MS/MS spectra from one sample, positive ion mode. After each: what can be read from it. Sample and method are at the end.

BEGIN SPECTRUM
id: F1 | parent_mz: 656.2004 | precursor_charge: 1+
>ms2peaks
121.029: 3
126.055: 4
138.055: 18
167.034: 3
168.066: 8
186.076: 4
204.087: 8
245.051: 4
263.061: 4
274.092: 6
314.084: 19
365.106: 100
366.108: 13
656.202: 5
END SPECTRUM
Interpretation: [M+Na]+ of C23H39NO19: Glycan 3'-Sialyllactose, CC(=O)NC1C(O)CC(OC2C(O)C(CO)OC(OC3C(CO)OC(O)C(O)C3O)C2O)(C(=O)O)OC1C(O)C(O)CO, or an isomer much like it. tR 18 s.
Possible structures for C23H39NO19 [M+Na]+ (probability): Glycan 3'-Sialyllactose, CC(=O)NC1C(O)CC(OC2C(O)C(CO)OC(OC3C(CO)OC(O)C(O)C3O)C2O)(C(=O)O)OC1C(O)C(O)CO: 5%; CC(=O)NC1C(O)CC(OCC2OC(OC(C(O)CO)C(O)C(O)C=O)C(O)C(O)C2O)(C(=O)O)OC1C(O)C(O)CO: 5%; CC(=O)NC1C(O)CC(OC2C(CO)OC(OC3C(CO)OC(O)C(O)C3O)C(O)C2O)(C(=O)O)OC1C(O)C(O)CO: 4%; CC(=O)NC1C(O)CC(OC2C(O)C(CO)OC(OCC3OC(O)C(O)C(O)C3O)C2O)(C(=O)O)OC1C(O)C(O)CO: 3%; other: 83%
Peaks: 656.202 precursor; 314.084 C11H17NNaO8+; 263.061 C6H15O11+; 204.087 C8H14NO5+; 168.066 C8H10NO3+; 138.055 C7H8NO2+

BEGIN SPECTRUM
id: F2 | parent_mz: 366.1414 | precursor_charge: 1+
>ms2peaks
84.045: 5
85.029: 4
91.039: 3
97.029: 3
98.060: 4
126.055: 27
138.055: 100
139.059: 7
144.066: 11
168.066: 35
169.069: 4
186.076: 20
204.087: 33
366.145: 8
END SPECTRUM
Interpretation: The ion is C14H24NO10+. May be an in-source fragment. tR 21 s.
Peaks: 204.087 C8H14NO5+ loss of C6H10O5; 186.076 C8H12NO4+ loss of C6H12O6; 168.066 C8H10NO3+ loss of C6H14O7; 144.066 C6H10NO3+; 138.055 C7H8NO2+; 126.055 C6H8NO2+; 84.045 C4H6NO+

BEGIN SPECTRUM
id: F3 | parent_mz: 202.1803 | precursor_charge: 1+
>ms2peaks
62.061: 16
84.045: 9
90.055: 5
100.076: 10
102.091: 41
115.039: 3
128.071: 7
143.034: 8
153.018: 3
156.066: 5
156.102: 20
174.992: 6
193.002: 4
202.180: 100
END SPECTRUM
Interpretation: The ion is C11H24NO2+. tR 23 s.
Peaks: 202.180 precursor; 102.091 C5H12NO+ loss of C6H12O; 100.076 C5H10NO+ loss of C6H14O; 90.055 C3H8NO2+ loss of C8H16; 84.045 C4H6NO+ loss of C7H18O; 62.061 C2H8NO+ loss of C9H16O

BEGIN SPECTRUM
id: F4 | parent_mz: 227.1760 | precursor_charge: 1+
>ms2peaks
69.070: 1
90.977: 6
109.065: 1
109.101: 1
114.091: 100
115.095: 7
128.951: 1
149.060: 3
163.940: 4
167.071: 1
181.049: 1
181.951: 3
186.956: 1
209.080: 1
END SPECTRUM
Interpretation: The ion is C12H23N2O2+. tR 69 s.
Peaks: 114.091 C6H12NO+ loss of C6H11NO

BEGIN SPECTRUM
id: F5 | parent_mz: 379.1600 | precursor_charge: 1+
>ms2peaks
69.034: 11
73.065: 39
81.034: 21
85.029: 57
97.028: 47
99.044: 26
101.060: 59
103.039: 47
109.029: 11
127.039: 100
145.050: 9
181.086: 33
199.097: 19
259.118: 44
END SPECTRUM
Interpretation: The ion is C16H27O10+. tR 90 s.
Peaks: 259.118 C12H19O6+ loss of C4H8O4; 199.097 C10H15O4+ loss of C6H12O6; 181.086 C10H13O3+ loss of C6H14O7; 145.050 C6H9O4+; 127.039 C6H7O3+; 109.029 C6H5O2+; 103.039 C4H7O3+; 101.060 C5H9O2+; 99.044 C5H7O2+; 97.028 C5H5O2+; 85.029 C4H5O2+; 81.034 C5H5O+; 73.065 C4H9O+; 69.034 C4H5O+

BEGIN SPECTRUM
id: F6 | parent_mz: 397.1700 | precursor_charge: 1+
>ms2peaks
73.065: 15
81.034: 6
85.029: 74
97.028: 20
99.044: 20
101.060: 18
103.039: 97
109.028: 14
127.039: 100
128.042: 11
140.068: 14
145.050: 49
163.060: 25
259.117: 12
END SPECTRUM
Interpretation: C16H29O11+; most likely C16H28O11 as [M+H]+. No structure assigned. Likely class: Saccharolipids. tR 90 s.
Peaks: 259.117 C12H19O6+ loss of C4H10O5; 163.060 C6H11O5+; 145.050 C6H9O4+; 127.039 C6H7O3+; 109.028 C6H5O2+; 103.039 C4H7O3+; 101.060 C5H9O2+; 99.044 C5H7O2+; 97.028 C5H5O2+; 85.029 C4H5O2+; 81.034 C5H5O+; 73.065 C4H9O+

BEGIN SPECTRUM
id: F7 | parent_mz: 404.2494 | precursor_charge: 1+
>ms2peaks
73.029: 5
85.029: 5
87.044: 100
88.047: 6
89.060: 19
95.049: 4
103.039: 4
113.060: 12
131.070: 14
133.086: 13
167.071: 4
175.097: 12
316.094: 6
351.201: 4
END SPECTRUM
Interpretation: The ion is C16H38NO10+. Another ion of the same compound would help confirm this. tR 107 s.
Peaks: 175.097 C8H15O4+; 167.071 C9H11O3+; 133.086 C6H13O3+; 131.070 C6H11O3+; 113.060 C6H9O2+; 95.049 C6H7O+; 89.060 C4H9O2+; 87.044 C4H7O2+; 85.029 C4H5O2+; 73.029 C3H5O2+

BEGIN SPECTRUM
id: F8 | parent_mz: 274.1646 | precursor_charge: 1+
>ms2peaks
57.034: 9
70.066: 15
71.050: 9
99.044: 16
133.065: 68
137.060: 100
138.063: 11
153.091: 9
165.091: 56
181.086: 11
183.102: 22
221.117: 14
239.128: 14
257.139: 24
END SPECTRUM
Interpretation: C13H24NO5+; most likely C13H20O5 as [M+NH4]+. No structure assigned. tR 112 s.
Possible structures for C13H20O5 [M+NH4]+ (probability): 2-[4-(3-Hydroxypropyl)-2-methoxyphenoxy]-1,3-propanediol, COc1cc(CCCO)ccc1OC(CO)CO: 34%; other: 66%
Peaks: 257.139 C13H21O5+ loss of NH3; 239.128 C13H19O4+ loss of H2O + NH3; 221.117 C13H17O3+ loss of 2 H2O + NH3; 183.102 C10H15O3+ loss of C3H9NO2; 181.086 C10H13O3+ loss of C3H11NO2; 165.091 C10H13O2+ loss of C3H11NO3; 153.091 C9H13O2+ loss of C4H11NO3; 137.060 C8H9O2+ loss of C5H15NO3; 133.065 C9H9O+ loss of C4H15NO4; 99.044 C5H7O2+ loss of C8H17NO3; 71.050 C4H7O+; 57.034 C3H5O+

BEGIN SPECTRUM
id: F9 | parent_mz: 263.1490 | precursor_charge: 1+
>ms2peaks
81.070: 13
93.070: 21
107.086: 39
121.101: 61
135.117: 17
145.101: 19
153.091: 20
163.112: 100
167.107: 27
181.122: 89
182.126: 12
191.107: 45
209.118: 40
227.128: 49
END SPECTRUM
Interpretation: C12H23O6+; most likely C12H22O6 as [M+H]+. No structure assigned. tR 119 s.
Peaks: 227.128 C12H19O4+ loss of 2 H2O; 209.118 C12H17O3+ loss of 3 H2O; 191.107 C12H15O2+ loss of H8O4; 181.122 C11H17O2+ loss of CH6O4; 167.107 C10H15O2+ loss of C2H8O4; 163.112 C11H15O+ loss of CH8O5; 153.091 C9H13O2+ loss of C3H10O4; 145.101 C11H13+ loss of CH10O6; 135.117 C10H15+ loss of C2H8O6; 121.101 C9H13+ loss of C3H10O6; 107.086 C8H11+ loss of C4H12O6; 93.070 C7H9+ loss of C5H14O6; 81.070 C6H9+ loss of C6H14O6

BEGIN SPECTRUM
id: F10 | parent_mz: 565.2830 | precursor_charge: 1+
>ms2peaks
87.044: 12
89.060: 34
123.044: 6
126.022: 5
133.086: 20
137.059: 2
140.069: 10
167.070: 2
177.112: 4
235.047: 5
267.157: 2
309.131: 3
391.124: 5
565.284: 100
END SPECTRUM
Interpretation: C24H46NaO13+; most likely C24H46O13 as [M+Na]+. No structure assigned. Another ion of the same compound would help confirm this. tR 121 s.
Peaks: 565.284 precursor; 391.124 C14H24NaO11+ loss of C10H22O2; 267.157 C13H24NaO4+; 177.112 C8H17O4+; 167.070 C9H11O3+; 137.059 C8H9O2+; 133.086 C6H13O3+; 123.044 C7H7O2+; 89.060 C4H9O2+; 87.044 C4H7O2+

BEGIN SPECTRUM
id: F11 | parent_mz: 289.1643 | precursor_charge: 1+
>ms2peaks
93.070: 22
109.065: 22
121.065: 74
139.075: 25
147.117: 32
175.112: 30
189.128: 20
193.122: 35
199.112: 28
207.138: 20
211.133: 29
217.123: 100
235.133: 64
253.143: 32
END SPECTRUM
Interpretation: C14H25O6+; most likely C14H24O6 as [M+H]+. No structure assigned. tR 138 s.
Possible structures for C14H24O6 [M+H]+ (probability): 3,10-dihydroxy-4,9-dimethyldodec-6-enedioic acid, CC(CC=CCC(C)C(O)CC(=O)O)C(O)CC(=O)O: 30%; other: 70%
Peaks: 253.143 C14H21O4+ loss of 2 H2O; 235.133 C14H19O3+ loss of 3 H2O; 217.123 C14H17O2+ loss of H8O4; 211.133 C12H19O3+ loss of C2H6O3; 207.138 C13H19O2+ loss of CH6O4; 199.112 C14H15O+ loss of H10O5; 193.122 C12H17O2+ loss of C2H8O4; 189.128 C13H17O+ loss of CH8O5; 175.112 C12H15O+ loss of C2H10O5; 147.117 C11H15+ loss of C3H10O6; 139.075 C8H11O2+ loss of C6H14O4; 121.065 C8H9O+ loss of C6H16O5; 109.065 C7H9O+ loss of C7H16O5; 93.070 C7H9+ loss of C7H16O6

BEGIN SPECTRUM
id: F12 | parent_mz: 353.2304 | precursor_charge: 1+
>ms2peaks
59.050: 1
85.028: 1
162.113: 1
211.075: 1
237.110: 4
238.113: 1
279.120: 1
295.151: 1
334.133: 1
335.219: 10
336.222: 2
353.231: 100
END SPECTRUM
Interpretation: C18H34NaO5+; most likely C18H34O5 as [M+Na]+. No structure assigned. tR 143 s.
Peaks: 353.231 precursor; 335.219 C18H32NaO4+ loss of H2O; 295.151 C14H24NaO5+ loss of C4H10; 237.110 C11H18NaO4+ loss of C7H16O; 85.028 C4H5O2+; 59.050 C3H7O+

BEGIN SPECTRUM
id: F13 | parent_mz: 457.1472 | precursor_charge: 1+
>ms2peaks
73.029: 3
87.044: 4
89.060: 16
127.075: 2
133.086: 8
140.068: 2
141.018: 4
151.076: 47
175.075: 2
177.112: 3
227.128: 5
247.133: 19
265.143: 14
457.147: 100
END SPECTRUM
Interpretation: C22H26NaO9+; most likely C22H26O9 as [M+Na]+. No structure assigned. Likely class: Furanoid lignans. Another ion of the same compound would help confirm this. tR 144 s.
Peaks: 457.147 precursor; 247.133 C15H19O3+; 227.128 C12H19O4+; 177.112 C8H17O4+; 175.075 C11H11O2+; 151.076 C9H11O2+; 141.018 C6H5O4+; 133.086 C6H13O3+; 127.075 C7H11O2+; 89.060 C4H9O2+; 87.044 C4H7O2+; 73.029 C3H5O2+

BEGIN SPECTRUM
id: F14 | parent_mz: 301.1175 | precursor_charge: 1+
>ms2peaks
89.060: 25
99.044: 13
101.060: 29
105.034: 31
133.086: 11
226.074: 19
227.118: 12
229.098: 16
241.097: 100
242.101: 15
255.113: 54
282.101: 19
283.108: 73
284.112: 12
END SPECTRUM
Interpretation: C16H17N2O4+; most likely C16H16N2O4 as [M+H]+. No structure assigned. tR 148 s.
Possible structures for C16H16N2O4 [M+H]+ (probability): C=CC1=C(C)C(=CC2=NC(=O)C(CCC(=O)O)=C2C)NC1=O: 15%; other: 85%
Peaks: 283.108 C16H15N2O3+ loss of H2O; 282.101 C16H14N2O3+•; 255.113 C15H15N2O2+ loss of CH2O2; 241.097 C14H13N2O2+ loss of C2H4O2; 229.098 C13H13N2O2+ loss of C3H4O2; 227.118 C14H15N2O+ loss of C2H2O3; 226.074 C13H10N2O2+•; 105.034 C7H5O+ loss of C9H12N2O3; 101.060 C5H9O2+; 99.044 C5H7O2+

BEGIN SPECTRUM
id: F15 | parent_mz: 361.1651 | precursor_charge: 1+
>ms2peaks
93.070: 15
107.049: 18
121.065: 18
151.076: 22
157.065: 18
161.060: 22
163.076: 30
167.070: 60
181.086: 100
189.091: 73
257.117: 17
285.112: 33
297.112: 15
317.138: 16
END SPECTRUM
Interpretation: The ion is C20H25O6+. tR 148 s.
Peaks: 317.138 C18H21O5+ loss of C2H4O; 297.112 C18H17O4+ loss of C2H8O2; 285.112 C17H17O4+ loss of C3H8O2; 257.117 C16H17O3+ loss of C4H8O3; 189.091 C12H13O2+ loss of C8H12O4; 181.086 C10H13O3+ loss of C10H12O3; 167.070 C9H11O3+ loss of C11H14O3; 163.076 C10H11O2+ loss of C10H14O4; 161.060 C10H9O2+; 157.065 C11H9O+; 151.076 C9H11O2+; 121.065 C8H9O+; 107.049 C7H7O+; 93.070 C7H9+

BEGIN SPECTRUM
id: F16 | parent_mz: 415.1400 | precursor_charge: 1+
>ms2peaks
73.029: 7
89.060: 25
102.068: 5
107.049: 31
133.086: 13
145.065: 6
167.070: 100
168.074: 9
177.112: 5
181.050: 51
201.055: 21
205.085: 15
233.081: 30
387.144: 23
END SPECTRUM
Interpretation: The ion is C22H23O8+. tR 149 s.
Possible structures (probability): COc1cc(C=C(C=O)C(C=O)=Cc2cc(OC)c(O)c(OC)c2)cc(OC)c1O as [M+H]+: 19%; C=C(C(=O)c1cc(OC)c(O)c(OC)c1)C(CO)C(=O)c1cc(OC)c(O)c(OC)c1 as [M+H-H2O]+: 7%; COc1cc(C2OC(=O)C3C(c4cc(OC)c(O)c(OC)c4)OCC23)cc(OC)c1O as [M+H-H2O]+ (in silico): 4%; other: 70%
Peaks: 387.144 C21H23O7+ loss of CO; 233.081 C13H13O4+ loss of C9H10O4; 205.085 C12H13O3+; 201.055 C12H9O3+; 181.050 C9H9O4+; 167.070 C9H11O3+; 145.065 C10H9O+; 133.086 C6H13O3+; 107.049 C7H7O+; 89.060 C4H9O2+; 73.029 C3H5O2+

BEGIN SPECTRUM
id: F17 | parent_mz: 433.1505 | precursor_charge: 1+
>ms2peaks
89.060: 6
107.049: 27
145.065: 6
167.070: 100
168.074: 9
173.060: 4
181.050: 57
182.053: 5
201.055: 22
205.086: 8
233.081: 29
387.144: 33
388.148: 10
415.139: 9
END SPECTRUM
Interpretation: C22H25O9+; most likely C22H24O9 as [M+H]+. No structure assigned. tR 150 s.
Possible structures for C22H24O9 [M+H]+ (probability): COc1cc(CC2C(=O)OCC2C(=O)c2cc(OC)c(O)c(OC)c2)cc(OC)c1O (in silico): 8%; COc1cc(C2OC(=O)C3C(c4cc(OC)c(O)c(OC)c4)OCC23)cc(OC)c1O (in silico): 4%; COc1cc(CC2COC(=O)C2C(=O)c2cc(OC)c(O)c(OC)c2)cc(OC)c1O (in silico): 3%; other: 85%
Peaks: 415.139 C22H23O8+ loss of H2O; 387.144 C21H23O7+ loss of CH2O2; 233.081 C13H13O4+; 205.086 C12H13O3+; 201.055 C12H9O3+; 181.050 C9H9O4+; 173.060 C11H9O2+; 167.070 C9H11O3+; 145.065 C10H9O+; 107.049 C7H7O+; 89.060 C4H9O2+

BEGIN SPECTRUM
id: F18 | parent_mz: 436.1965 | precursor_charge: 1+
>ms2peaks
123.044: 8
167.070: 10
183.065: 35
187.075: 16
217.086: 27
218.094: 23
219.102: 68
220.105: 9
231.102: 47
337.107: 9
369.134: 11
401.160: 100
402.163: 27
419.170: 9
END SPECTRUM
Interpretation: C22H30NO8+; most likely C22H26O8 as [M+NH4]+. No structure assigned. tR 150 s.
Possible structures for C22H26O8 [M+NH4]+ (probability): syringaresinol, COc1cc(C2OCC3C(c4cc(OC)c(O)c(OC)c4)OCC23)cc(OC)c1O: 23%; COc1cc2c(c(OC)c1O)C1c3c(cc(OC)c(O)c3OC)OCC(C2)C1CO: 8%; COc1cc2c(c(OC)c1O)OCC1Cc3cc(OC)c(O)c(OC)c3C2C1CO: 4%; COc1cc(C2c3cc(OC)c(O)c(OC)c3C(O)C3(C)OC23C)cc(OC)c1O: 3%; other: 62%
Peaks: 419.170 C22H27O8+ loss of NH3; 401.160 C22H25O7+ loss of H2O + NH3; 369.134 C21H21O6+ loss of CH9NO2; 337.107 C20H17O5+ loss of C2H13NO3; 231.102 C14H15O3+; 219.102 C13H15O3+; 218.094 C13H14O3+•; 217.086 C13H13O3+; 187.075 C12H11O2+; 183.065 C9H11O4+; 167.070 C9H11O3+; 123.044 C7H7O2+

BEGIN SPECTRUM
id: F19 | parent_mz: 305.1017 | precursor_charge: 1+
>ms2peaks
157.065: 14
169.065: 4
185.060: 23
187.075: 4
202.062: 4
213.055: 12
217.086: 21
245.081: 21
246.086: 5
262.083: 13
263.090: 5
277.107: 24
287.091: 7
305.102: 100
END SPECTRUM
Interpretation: Ion formula probably C16H17O6+. tR 158 s.
Peaks: 305.102 precursor; 287.091 C16H15O5+ loss of H2O; 277.107 C15H17O5+ loss of CO; 263.090 C14H15O5+ loss of C2H2O; 262.083 C14H14O5+•; 245.081 C14H13O4+ loss of C2H4O2; 217.086 C13H13O3+ loss of C3H4O3; 213.055 C13H9O3+ loss of C3H8O3; 202.062 C12H10O3+•; 187.075 C12H11O2+ loss of C4H6O4; 185.060 C12H9O2+ loss of C4H8O4; 169.065 C12H9O+ loss of C4H8O5; 157.065 C11H9O+ loss of C5H8O5

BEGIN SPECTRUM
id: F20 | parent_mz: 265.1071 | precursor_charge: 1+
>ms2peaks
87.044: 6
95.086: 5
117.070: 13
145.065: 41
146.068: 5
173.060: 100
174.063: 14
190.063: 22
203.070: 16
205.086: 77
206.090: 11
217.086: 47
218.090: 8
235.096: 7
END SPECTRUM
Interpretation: The ion is C14H17O5+. tR 160 s.
Peaks: 235.096 C13H15O4+ loss of CH2O; 217.086 C13H13O3+ loss of CH4O2; 205.086 C12H13O3+ loss of C2H4O2; 203.070 C12H11O3+ loss of C2H6O2; 190.063 C11H10O3+•; 173.060 C11H9O2+ loss of C3H8O3; 145.065 C10H9O+ loss of C4H8O4; 117.070 C9H9+ loss of C5H8O5; 95.086 C7H11+ loss of C7H6O5; 87.044 C4H7O2+ loss of C10H10O3

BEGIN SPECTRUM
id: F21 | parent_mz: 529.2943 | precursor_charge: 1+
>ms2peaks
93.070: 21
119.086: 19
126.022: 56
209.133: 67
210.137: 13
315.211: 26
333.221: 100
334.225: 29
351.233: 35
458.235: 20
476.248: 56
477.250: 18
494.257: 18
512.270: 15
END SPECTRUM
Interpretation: C26H45N2O7S+; most likely C26H41NO7S as [M+NH4]+. No structure assigned. Likely class: Steroids and steroid derivatives. tR 160 s.
Peaks: 512.270 C26H42NO7S+ loss of NH3; 494.257 C26H40NO6S+ loss of H2O + NH3; 476.248 C26H38NO5S+ loss of 2 H2O + NH3; 458.235 C26H36NO4S+ loss of H9NO3; 126.022 C2H8NO3S+; 119.086 C9H11+; 93.070 C7H9+

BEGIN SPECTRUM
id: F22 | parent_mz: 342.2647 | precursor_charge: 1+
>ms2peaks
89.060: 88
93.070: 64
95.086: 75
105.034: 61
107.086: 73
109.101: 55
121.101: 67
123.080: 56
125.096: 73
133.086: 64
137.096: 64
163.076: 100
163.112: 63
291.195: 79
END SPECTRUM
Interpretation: Ion formula probably C19H36NO4+. tR 171 s.
Peaks: 163.112 C11H15O+ loss of C8H21NO3; 163.076 C10H11O2+ loss of C9H25NO2; 137.096 C9H13O+; 125.096 C8H13O+; 123.080 C8H11O+; 121.101 C9H13+; 109.101 C8H13+; 107.086 C8H11+; 105.034 C7H5O+; 95.086 C7H11+; 93.070 C7H9+

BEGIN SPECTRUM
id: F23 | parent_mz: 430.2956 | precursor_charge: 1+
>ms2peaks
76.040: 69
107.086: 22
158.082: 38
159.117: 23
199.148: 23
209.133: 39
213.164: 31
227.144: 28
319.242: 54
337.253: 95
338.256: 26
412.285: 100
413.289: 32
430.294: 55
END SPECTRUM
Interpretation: The ion is C26H40NO4+. Likely class: Steroids and steroid derivatives. tR 181 s.
Peaks: 430.294 precursor; 412.285 C26H38NO3+ loss of H2O; 337.253 C24H33O+ loss of C2H7NO3; 319.242 C24H31+ loss of C2H9NO4; 227.144 C16H19O+; 213.164 C16H21+; 209.133 C16H17+; 199.148 C15H19+; 159.117 C12H15+; 158.082 C7H12NO3+; 107.086 C8H11+; 76.040 C2H6NO2+

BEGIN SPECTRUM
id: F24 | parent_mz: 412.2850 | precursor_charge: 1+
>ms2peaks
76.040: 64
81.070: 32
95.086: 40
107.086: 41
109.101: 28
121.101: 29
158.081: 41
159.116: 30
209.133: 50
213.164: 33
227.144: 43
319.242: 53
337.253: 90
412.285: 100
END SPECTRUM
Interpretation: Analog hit: Glycoursodeoxycholic acid | CC(CCC(=O)NCC(=O)O)C1CCC2C3C(O)CC4CC(O)CCC4(C)C3CCC12C | [M+H-2H2O]+ | delta -2.0157 | -H2. Ion formula C26H38NO3+. The link is tentative. Possibly an in-source product of F23. tR 181 s.
Peaks: 412.285 precursor; 337.253 C24H33O+ loss of C2H5NO2; 319.242 C24H31+ loss of C2H7NO3; 227.144 C16H19O+ loss of C10H19NO2; 213.164 C16H21+ loss of C10H17NO3; 209.133 C16H17+; 159.116 C12H15+; 158.081 C7H12NO3+; 121.101 C9H13+; 109.101 C8H13+; 107.086 C8H11+; 95.086 C7H11+; 81.070 C6H9+; 76.040 C2H6NO2+

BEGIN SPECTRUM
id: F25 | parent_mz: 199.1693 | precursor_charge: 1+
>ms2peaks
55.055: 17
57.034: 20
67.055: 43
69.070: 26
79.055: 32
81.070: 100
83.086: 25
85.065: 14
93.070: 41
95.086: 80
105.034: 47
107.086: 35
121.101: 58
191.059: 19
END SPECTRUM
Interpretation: The ion is C12H23O2+. tR 182 s.
Peaks: 121.101 C9H13+ loss of C3H10O2; 107.086 C8H11+ loss of C4H12O2; 95.086 C7H11+ loss of C5H12O2; 93.070 C7H9+ loss of C5H14O2; 85.065 C5H9O+ loss of C7H14O; 83.086 C6H11+ loss of C6H12O2; 81.070 C6H9+ loss of C6H14O2; 79.055 C6H7+ loss of C6H16O2; 69.070 C5H9+ loss of C7H14O2; 67.055 C5H7+ loss of C7H16O2; 57.034 C3H5O+ loss of C9H18O; 55.055 C4H7+ loss of C8H16O2

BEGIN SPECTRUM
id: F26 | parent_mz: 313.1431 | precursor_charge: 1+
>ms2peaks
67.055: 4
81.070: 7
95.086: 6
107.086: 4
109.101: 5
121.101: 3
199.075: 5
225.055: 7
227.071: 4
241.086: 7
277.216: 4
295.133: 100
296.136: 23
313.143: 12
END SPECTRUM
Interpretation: C19H21O4+; most likely C19H20O4 as [M+H]+. No structure assigned. tR 183 s.
Peaks: 313.143 precursor; 295.133 C19H19O3+ loss of H2O; 241.086 C15H13O3+ loss of C4H8O; 227.071 C14H11O3+ loss of C5H10O; 225.055 C14H9O3+ loss of C5H12O; 199.075 C13H11O2+ loss of C6H10O2; 109.101 C8H13+; 95.086 C7H11+; 81.070 C6H9+; 67.055 C5H7+

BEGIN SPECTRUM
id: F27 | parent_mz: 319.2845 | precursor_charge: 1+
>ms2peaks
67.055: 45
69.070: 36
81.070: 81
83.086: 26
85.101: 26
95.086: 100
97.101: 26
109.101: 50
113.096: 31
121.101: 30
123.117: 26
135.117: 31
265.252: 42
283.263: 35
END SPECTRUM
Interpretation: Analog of FA 18:1;O2; mass difference +4.0313, +H4. Likely C18H38O4, observed as [M+H]+. Most simply four more hydrogens, position undetermined. The scaffold is a hypothesis. tR 189 s.
Peaks: 283.263 C18H35O2+ loss of 2 H2O; 265.252 C18H33O+ loss of 3 H2O; 135.117 C10H15+ loss of C8H24O4; 123.117 C9H15+ loss of C9H24O4; 121.101 C9H13+ loss of C9H26O4; 113.096 C7H13O+; 109.101 C8H13+; 97.101 C7H13+; 95.086 C7H11+; 85.101 C6H13+; 83.086 C6H11+; 81.070 C6H9+; 69.070 C5H9+; 67.055 C5H7+

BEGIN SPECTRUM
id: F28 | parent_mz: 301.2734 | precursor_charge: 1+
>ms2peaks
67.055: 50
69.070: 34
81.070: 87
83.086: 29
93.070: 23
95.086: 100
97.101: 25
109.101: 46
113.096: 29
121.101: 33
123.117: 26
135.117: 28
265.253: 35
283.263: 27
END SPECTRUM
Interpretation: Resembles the [M+H]+ spectrum of MG 18:1 (m/z 357.2999); the precursor differs by -C3H4O. Ion C18H37O3+, neutral C18H36O3. The scaffold is a hypothesis. tR 189 s.
Peaks: 283.263 C18H35O2+ loss of H2O; 265.253 C18H33O+ loss of 2 H2O; 135.117 C10H15+ loss of C8H22O3; 123.117 C9H15+ loss of C9H22O3; 121.101 C9H13+ loss of C9H24O3; 109.101 C8H13+ loss of C10H24O3; 97.101 C7H13+; 95.086 C7H11+; 93.070 C7H9+; 83.086 C6H11+; 81.070 C6H9+; 69.070 C5H9+; 67.055 C5H7+

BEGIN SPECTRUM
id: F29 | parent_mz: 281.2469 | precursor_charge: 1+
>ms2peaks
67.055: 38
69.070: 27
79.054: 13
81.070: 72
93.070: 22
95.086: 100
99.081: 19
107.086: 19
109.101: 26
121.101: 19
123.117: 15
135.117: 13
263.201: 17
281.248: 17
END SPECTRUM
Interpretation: [M+H]+ of C18H32O2. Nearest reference: FA 18:2; the fit is partial. Could also be Chaulmoogric Acid. tR 193 s.
Peaks: 281.248 precursor; 135.117 C10H15+ loss of C8H18O2; 123.117 C9H15+ loss of C9H18O2; 121.101 C9H13+ loss of C9H20O2; 109.101 C8H13+ loss of C10H20O2; 107.086 C8H11+ loss of C10H22O2; 99.081 C6H11O+ loss of C12H22O; 95.086 C7H11+ loss of C11H22O2; 93.070 C7H9+ loss of C11H24O2; 81.070 C6H9+; 79.054 C6H7+; 69.070 C5H9+; 67.055 C5H7+

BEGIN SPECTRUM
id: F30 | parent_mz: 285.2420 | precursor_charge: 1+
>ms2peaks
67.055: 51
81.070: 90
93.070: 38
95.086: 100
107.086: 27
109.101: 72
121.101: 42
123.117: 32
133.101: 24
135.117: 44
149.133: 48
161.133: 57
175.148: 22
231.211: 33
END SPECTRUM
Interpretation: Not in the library, but it fragments like FA 18:2;O offset by -12.0000 = -C. That gives C17H32O3 ([M+H]+). The scaffold is a hypothesis. tR 201 s.
Peaks: 231.211 C17H27+ loss of 3 H2O; 149.133 C11H17+ loss of C6H16O3; 135.117 C10H15+ loss of C7H18O3; 133.101 C10H13+ loss of C7H20O3; 123.117 C9H15+ loss of C8H18O3; 121.101 C9H13+ loss of C8H20O3; 109.101 C8H13+ loss of C9H20O3; 107.086 C8H11+ loss of C9H22O3; 95.086 C7H11+ loss of C10H22O3; 93.070 C7H9+ loss of C10H24O3; 81.070 C6H9+; 67.055 C5H7+

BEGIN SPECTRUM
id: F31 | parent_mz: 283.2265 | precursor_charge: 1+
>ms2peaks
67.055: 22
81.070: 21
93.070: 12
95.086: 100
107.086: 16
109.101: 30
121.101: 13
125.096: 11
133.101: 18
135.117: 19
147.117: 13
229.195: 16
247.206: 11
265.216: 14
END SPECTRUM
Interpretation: The ion is C17H31O3+. tR 203 s.
Peaks: 265.216 C17H29O2+ loss of H2O; 247.206 C17H27O+ loss of 2 H2O; 229.195 C17H25+ loss of 3 H2O; 147.117 C11H15+ loss of C6H16O3; 135.117 C10H15+ loss of C7H16O3; 133.101 C10H13+ loss of C7H18O3; 125.096 C8H13O+ loss of C9H18O2; 121.101 C9H13+ loss of C8H18O3; 109.101 C8H13+ loss of C9H18O3; 107.086 C8H11+ loss of C9H20O3; 95.086 C7H11+ loss of C10H20O3; 93.070 C7H9+ loss of C10H22O3; 81.070 C6H9+; 67.055 C5H7+

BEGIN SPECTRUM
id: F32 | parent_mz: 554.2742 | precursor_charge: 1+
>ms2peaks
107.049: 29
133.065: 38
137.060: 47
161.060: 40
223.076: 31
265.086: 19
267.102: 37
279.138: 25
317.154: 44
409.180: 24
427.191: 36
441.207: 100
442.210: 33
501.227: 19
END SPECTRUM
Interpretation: C31H40NO8+; most likely C31H36O8 as [M+NH4]+. No structure assigned. tR 207 s.
Peaks: 501.227 C31H33O6+ loss of 2 H2O + NH3; 441.207 C29H29O4+ loss of C2H11NO4; 427.191 C28H27O4+ loss of C3H13NO4; 409.180 C28H25O3+ loss of C3H15NO5; 317.154 C22H21O2+; 279.138 C19H19O2+; 267.102 C17H15O3+; 265.086 C17H13O3+; 223.076 C15H11O2+; 161.060 C10H9O2+; 137.060 C8H9O2+; 133.065 C9H9O+; 107.049 C7H7O+

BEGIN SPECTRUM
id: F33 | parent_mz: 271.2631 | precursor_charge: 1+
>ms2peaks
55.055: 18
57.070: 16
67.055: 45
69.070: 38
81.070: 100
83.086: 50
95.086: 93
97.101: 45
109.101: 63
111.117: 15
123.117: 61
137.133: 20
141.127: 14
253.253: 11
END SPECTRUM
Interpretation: C17H35O2+; most likely C17H34O2 as [M+H]+. No structure assigned. tR 208 s.
Peaks: 253.253 C17H33O+ loss of H2O; 141.127 C9H17O+ loss of C8H18O; 137.133 C10H17+ loss of C7H18O2; 123.117 C9H15+ loss of C8H20O2; 111.117 C8H15+ loss of C9H20O2; 109.101 C8H13+ loss of C9H22O2; 97.101 C7H13+ loss of C10H22O2; 95.086 C7H11+ loss of C10H24O2; 83.086 C6H11+ loss of C11H24O2; 81.070 C6H9+ loss of C11H26O2; 69.070 C5H9+; 67.055 C5H7+; 57.070 C4H9+; 55.055 C4H7+

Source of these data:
Species: Homo sapiens
Mass spectrometer: Q Exactive
Run details: extract: ethanol-water (9:1); time: day 6; material: feces; method: C18 reverse phase, positive ESI, Q Exactive
MassIVE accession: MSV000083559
